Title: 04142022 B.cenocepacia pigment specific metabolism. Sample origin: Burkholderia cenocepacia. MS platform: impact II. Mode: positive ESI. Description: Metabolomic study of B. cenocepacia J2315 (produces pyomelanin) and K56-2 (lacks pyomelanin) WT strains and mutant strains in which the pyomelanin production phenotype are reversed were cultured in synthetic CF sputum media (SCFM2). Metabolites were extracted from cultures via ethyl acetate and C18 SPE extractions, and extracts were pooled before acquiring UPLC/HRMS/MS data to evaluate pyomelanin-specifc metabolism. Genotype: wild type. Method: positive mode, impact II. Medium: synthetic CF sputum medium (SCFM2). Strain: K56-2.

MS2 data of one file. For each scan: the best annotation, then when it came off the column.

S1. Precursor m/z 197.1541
strong (>30%): 81.0700 [C6H9+] 95.0857 [C7H11+] 109.1011 [C8H13+] 151.1480 [C11H19+] 195.1466
medium (5-30%): 79.0541 [C6H7+] 91.0546 [C7H7+] 93.0698 [C7H9+] 151.0870 179.1429 [C12H19O+]
-> The ion is C12H21O2+. Estimated probability 1.00. Elutes at 477 s.

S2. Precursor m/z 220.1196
strong (>30%): 152.0565 [C5H6N5O+] 164.0568 [C6H6N5O+] 220.1193 [C10H14N5O+ precursor]
medium (5-30%): 125.0455 [C4H5N4O+] 136.0621 [C5H6N5+] 153.0595 165.0591
weak (<5%): 108.0191 124.0624 135.0298
-> Likely formula C10H13N5O ([M+H]+, ion C10H14N5O+). Estimated probability 0.98. Elutes at 282 s.
Ranked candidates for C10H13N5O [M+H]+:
0.42 8-oxo-isopentenyladenine, CC(C)=CCNc1ncnc2[nH]c(=O)[nH]c12
0.18 6-(3-methylbut-2-enylimino)-3,5-dihydropurin-2-one, CC(C)=CCN=C1NC(=O)NC2=NC=NC21
0.40 other

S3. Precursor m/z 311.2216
strong (>30%): 95.0853 [C7H11+] 109.1014 [C8H13+] 155.1070 [C9H15O2+] 275.2005 [C18H27O2+] 293.2108 [C18H29O3+] 311.2209 [C18H31O4+ precursor]
medium (5-30%): 81.0698 [C6H9+] 93.0701 [C7H9+] 139.1118 [C9H15O+] 294.2159
-> The ion is C18H31O4+. Estimated probability 1.00. Elutes at 566 s.

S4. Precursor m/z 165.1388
strong (>30%): 149.1074 [C9H13N2+] 165.1388 [C10H17N2+ precursor]
medium (5-30%): 123.0919 [C7H11N2+] 150.1146 [C9H14N2+•]
weak (<5%): 81.0446 [C4H5N2+] 82.0525 108.0688 109.0756 [C6H9N2+] 124.0976 151.1183
-> Likely formula C10H16N2 ([M+H]+, ion C10H17N2+). Estimated probability 0.93. Elutes at 91 s.
Ranked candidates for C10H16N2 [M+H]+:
0.07 CC(C)c1cnc2n1CCCC2
0.04 2,5-Diisopropyl-pyrazine, CC(C)c1cnc(C(C)C)cn1
0.89 other

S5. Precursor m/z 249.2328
strong (>30%): 249.2324 [C16H29N2+ precursor]
medium (5-30%): 150.1151 [C9H14N2+•]
weak (<5%): 109.0755 [C6H9N2+] 137.1079 [C8H13N2+]
-> Likely formula C16H28N2 ([M+H]+, ion C16H29N2+). Estimated probability 0.91. Elutes at 535 s.

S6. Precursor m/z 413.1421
strong (>30%): 136.0619 [C5H6N5+] 162.0413 [C6H4N5O+] 281.0996 [C10H13N6O4+]
medium (5-30%): 137.0643 282.1028
weak (<5%): 70.0647 86.0964 116.0697 120.0654 [C4H10NO3+]
-> [M+H]+ of C15H20N6O8. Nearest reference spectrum N6-Threonylcarbamoyladenosine, CC(O)C(NC(=O)Nc1ncnc2c1ncn2C1OC(CO)C(O)C1O)C(=O)O; the fit is partial, so an isomer is as likely. Elutes at 190 s.

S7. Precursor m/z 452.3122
strong (>30%): 110.0712 [C5H8N3+] 156.0770 [C6H10N3O2+] 452.3112 [C24H42N3O5+ precursor]
medium (5-30%): 97.1017 [C7H13+] 406.3076 [C23H40N3O3+]
weak (<5%): 83.0602 [C4H7N2+] 95.0601 [C5H7N2+] 111.0744 112.0865 [C5H10N3+] 125.0971
-> Likely formula C24H41N3O5 ([M+H]+, ion C24H42N3O5+). Estimated probability 0.93. Elutes at 454 s.
Ranked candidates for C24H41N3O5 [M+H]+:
0.12 O=C(O)CCCCCCCCCCCCCCCCC(=O)NC(Cc1cnc[nH]1)C(=O)O (in silico)
0.04 O=C(CCCCCCCC1OC1CCCCCCCCO)NC(Cc1cnc[nH]1)C(=O)O (in silico)
0.84 other

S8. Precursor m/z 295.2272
strong (>30%): 81.0699 [C6H9+] 277.2157 [C18H29O2+] 295.2270 [C18H31O3+ precursor]
medium (5-30%): 79.0541 [C6H7+] 91.0545 [C7H7+] 93.0701 [C7H9+] 95.0858 [C7H11+] 107.0855 [C8H11+] 151.1122 [C10H15O+] 171.1013 [C9H15O3+]
-> The ion is C18H31O3+. Estimated probability 1.00. Elutes at 471 s.

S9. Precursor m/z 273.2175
strong (>30%): 70.0650 [C4H8N+] 112.0762 [C6H10NO+] 255.2067 [C14H27N2O2+]
medium (5-30%): 100.0756 [C5H10NO+] 129.1023 [C6H13N2O+] 144.0449 196.1701 [C12H22NO+] 213.1956 [C12H25N2O+] 256.2099 273.2178 [C14H29N2O3+ precursor]
-> Likely formula C14H28N2O3 ([M+H]+, ion C14H29N2O3+). Class: Carboxylic acids and derivatives. Estimated probability 0.87. Elutes at 385 s.

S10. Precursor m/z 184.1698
strong (>30%): 84.0808 [C5H10N+]
medium (5-30%): 85.0841 99.0550 136.1126 [C9H14N+] 155.1193 182.1175 184.1701 [C11H22NO+ precursor]
weak (<5%): 127.1230
-> Likely formula C11H21NO ([M+H]+, ion C11H22NO+). Estimated probability 0.96. Elutes at 179 s.

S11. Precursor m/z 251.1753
strong (>30%): 251.1755 [C14H23N2O2+ precursor]
medium (5-30%): 84.0803 [C5H10N+] 109.0762 [C6H9N2+] 124.9905 129.1032 [C6H13N2O+] 149.1072 [C9H13N2+] 150.1156 [C9H14N2+•] 233.1648 [C14H21N2O+]
-> The ion is C14H23N2O2+. Estimated probability 0.94. Elutes at 249 s.

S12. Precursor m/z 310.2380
strong (>30%): 292.2277 [C18H30NO2+] 310.2381 [C18H32NO3+ precursor]
medium (5-30%): 138.1281 [C9H16N+] 264.2323 [C17H30NO+] 293.2317
weak (<5%): 68.0496 [C4H6N+] 82.0653 [C5H8N+] 139.1333 150.1291 264.1954 [C16H26NO2+]
-> The ion is C18H32NO3+. Estimated probability 0.99. Elutes at 396 s.

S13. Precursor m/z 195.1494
strong (>30%): 151.0866 [C8H11N2O+] 166.1099 [C9H14N2O+•] 195.1491 [C11H19N2O+ precursor]
medium (5-30%): 111.0917 [C6H11N2+] 152.0899 165.1024 [C9H13N2O+]
weak (<5%): 95.0603 [C5H7N2+] 123.0916 [C7H11N2+] 136.0631 167.1136
-> The ion is C11H19N2O+. Estimated probability 1.00. Elutes at 384 s.

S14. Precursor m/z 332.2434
strong (>30%): 102.0552 [C4H8NO2+] 120.0654 [C4H10NO3+] 314.2324 [C17H32NO4+]
medium (5-30%): 74.0597 [C3H8NO+] 81.0696 [C6H9+] 84.0440 [C4H6NO+] 95.0850 [C7H11+] 109.1013 [C8H13+] 296.2223 [C17H30NO3+] 315.2362
-> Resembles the [M+H]+ spectrum of 3-hydroxyhexadecanoyl threonine (CCCCCCCCCCCCCC(O)CC(=O)NC(C(=O)O)C(C)O, m/z 374.2901); the precursor differs by -C3H6. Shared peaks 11, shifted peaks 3. Ion C17H34NO5+, neutral C17H33NO5. Suggests C3H6 fewer (shorter chain). The formula is firmer than the structure. Elutes at 431 s.

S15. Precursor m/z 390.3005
strong (>30%): 337.2527 [C24H33O+] 355.2634 [C24H35O2+] 372.2896 [C24H38NO2+]
medium (5-30%): 107.0856 [C8H11+] 133.1014 [C10H13+] 145.1012 [C11H13+] 159.1169 [C12H15+] 354.2795 [C24H36NO+] 356.2674 373.2933
-> The ion is C24H40NO3+. Estimated probability 1.00. Elutes at 515 s.

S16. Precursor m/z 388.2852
strong (>30%): 353.2469 [C24H33O2+] 371.2572 [C24H35O3+] 388.2841 [C24H38NO3+ precursor]
medium (5-30%): 107.0855 [C8H11+] 133.1011 [C10H13+] 157.1009 [C12H13+] 159.1170 [C12H15+] 175.1118 [C12H15O+] 177.1274 [C12H17O+] 335.2368 [C24H31O+]
-> Likely formula C24H37NO3 ([M+H]+, ion C24H38NO3+). Estimated probability 0.82. Elutes at 506 s.
Ranked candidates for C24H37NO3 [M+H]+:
0.08 CC(CCC(N)=O)C1CCC2C3CC(=O)C4CC(=O)CCC4(C)C3CCC12C (in silico)
0.07 CC(CCC(N)=O)C1CCC2C3C(=O)CC4CC(=O)CCC4(C)C3CCC12C (in silico)
0.85 other

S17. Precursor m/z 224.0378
strong (>30%): 178.0322 [C9H8NOS+] 224.0372 [C10H10NO3S+ precursor]
medium (5-30%): 109.0107 [C6H5S+] 150.0372 [C8H8NS+] 179.0360 206.0271 [C10H8NO2S+]
weak (<5%): 151.0409 180.0277 207.0298
-> Likely formula C10H9NO3S ([M+H]+, ion C10H10NO3S+). Estimated probability 0.99. Elutes at 263 s.
Ranked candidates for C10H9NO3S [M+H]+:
0.10 2-(2-oxo-1,3-benzothiazol-3-yl)propanoic acid, CC(C(=O)O)n1c(=O)sc2ccccc21
0.04 2-(3-oxo-1,2-benzothiazol-2-yl)propanoic acid, CC(C(=O)O)n1sc2ccccc2c1=O
0.86 other

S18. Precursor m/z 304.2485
strong (>30%): 92.0707 [C3H10NO2+] 286.2379 [C16H32NO3+]
medium (5-30%): 74.0603 [C3H8NO+] 268.2283 269.2305 287.2413
weak (<5%): 91.0543 93.0714 95.0856 [C7H11+] 257.9878
-> Likely formula C16H33NO4 ([M+H]+, ion C16H34NO4+). Estimated probability 0.97. Elutes at 402 s.

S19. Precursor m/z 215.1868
strong (>30%): 156.1382 [C9H18NO+] 215.1865 [C10H23N4O+ precursor]
medium (5-30%): 72.0804 [C4H10N+] 85.0648 [C5H9O+] 86.0964 [C5H12N+] 97.0759 [C5H9N2+] 114.1024 [C5H12N3+] 155.1544 [C9H19N2+] 198.1599 [C10H20N3O+]
weak (<5%): 102.0918 [C5H12NO+]
-> Likely formula C10H22N4O ([M+H]+, ion C10H23N4O+). Estimated probability 0.99. Elutes at 65 s.
Ranked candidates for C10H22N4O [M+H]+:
0.10 CC(C)CC(=O)NCCCCNC(=N)N (in silico)
0.03 N-[4-(diaminomethylideneamino)butyl]pentanamide, CCCCC(=O)NCCCCNC(=N)N (in silico)
0.87 other

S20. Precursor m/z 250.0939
strong (>30%): 152.0568 [C5H6N5O+]
medium (5-30%): 84.0810 132.0808 135.0301 [C5H3N4O+] 159.0916 231.1143
weak (<5%): 99.0443 [C5H7O2+] 110.0353 110.0711
-> Likely formula C10H11N5O3 ([M+H]+, ion C10H12N5O3+). Class: Imidazopyrimidines. Estimated probability 0.98. Elutes at 62 s.
Ranked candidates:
0.19 NC1=NC(=O)C2N=CN(C3C=CC(CO)O3)C2=N1 as [M+H]+
0.12 C=C1OC(n2cnc3c(=O)[nH]c(N)nc32)CC1O as [M+H]+
0.06 2'-Deoxyguanosine, N=c1nc(O)c2ncn(C3CC(O)C(CO)O3)c2[nH]1 as [M+H-H2O]+
0.03 C=C1CC(O)C(n2cnc3c(O)nc(=N)[nH]c32)O1 as [M+H]+ (in silico)
0.60 other

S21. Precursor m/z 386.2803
strong (>30%): 386.2795 [C23H36N3O2+ precursor]
medium (5-30%): 95.0601 [C5H7N2+] 232.1809 [C14H22N3+] 244.1804 [C15H22N3+] 292.2275 [C18H30NO2+] 304.2275 [C19H30NO2+] 368.2689 [C23H34N3O+]
weak (<5%): 150.1279 [C10H16N+] 174.1031 [C10H12N3+] 188.1186 [C11H14N3+]
-> Likely formula C23H35N3O2 ([M+H]+, ion C23H36N3O2+). Estimated probability 0.95. Elutes at 572 s.

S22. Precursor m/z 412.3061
strong (>30%): 126.0912 [C7H12NO+] 412.3058 [C23H42NO5+ precursor]
medium (5-30%): 84.0808 [C5H10N+] 112.1121 [C7H14N+] 127.0951 210.1844 [C13H24NO+] 298.2017 [C16H28NO4+] 394.2941 [C23H40NO4+]
weak (<5%): 109.1010 [C8H13+] 293.2112 [C18H29O3+]
-> Tentative composition C23H42NO5+. Estimated probability 0.76. Elutes at 463 s.

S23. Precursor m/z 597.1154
strong (>30%): 76.0756 [C3H10NO+] 168.0114 308.0157 326.0266 559.5801 588.1099 597.1137 [C18H20F3N8O12+ precursor]
medium (5-30%): 348.0475 366.0588 560.0828
-> Formula C18H19F3N8O12 ([M+H]+), rings plus double bonds: 12. No structure assigned. Elutes at 555 s.

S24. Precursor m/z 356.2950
strong (>30%): 81.0696 [C6H9+] 356.2950 [C24H38NO+ precursor]
medium (5-30%): 95.0855 [C7H11+] 105.0701 [C8H9+] 107.0850 [C8H11+] 119.0854 [C9H11+] 133.1012 [C10H13+] 135.1170 [C10H15+] 161.1327 [C12H17+] 339.2675 [C24H35O+]
-> The ion is C24H38NO+. Estimated probability 0.99. Elutes at 504 s.

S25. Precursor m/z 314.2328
strong (>30%): 102.0551 [C4H8NO2+] 120.0654 [C4H10NO3+] 314.2327 [C17H32NO4+ precursor]
medium (5-30%): 74.0599 [C3H8NO+] 84.0444 [C4H6NO+] 95.0856 [C7H11+] 109.1010 [C8H13+] 121.1012 [C9H13+] 296.2208 297.2196
-> The ion is C17H32NO4+. Estimated probability 1.00. Elutes at 427 s.

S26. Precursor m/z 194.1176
strong (>30%): 91.0543 [C7H7+] 117.0699 [C9H9+] 152.1070 [C9H14NO+]
medium (5-30%): 92.0576 115.0542 [C9H7+] 134.0962 [C9H12N+] 176.1072 [C11H14NO+] 194.1180 [C11H16NO2+ precursor]
weak (<5%): 105.0704 [C8H9+] 153.1101
-> Likely formula C11H15NO2 ([M+H]+, ion C11H16NO2+). Estimated probability 0.96. Elutes at 215 s.
Ranked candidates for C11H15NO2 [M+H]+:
0.50 N-(1-Hydroxy-3-phenylpropan-2-yl)acetamide, CC(=O)NC(CO)Cc1ccccc1
0.50 other

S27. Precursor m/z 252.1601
strong (>30%): 164.1073 [C10H14NO+] 206.1541 [C13H20NO+] 234.1494 [C14H20NO2+]
medium (5-30%): 87.0440 [C4H7O2+] 115.0403 138.1275 [C9H16N+] 165.1093 207.1571 235.1514 252.1591 [C14H22NO3+ precursor]
-> Likely formula C14H21NO3 ([M+H]+, ion C14H22NO3+). Estimated probability 0.99. Elutes at 545 s.
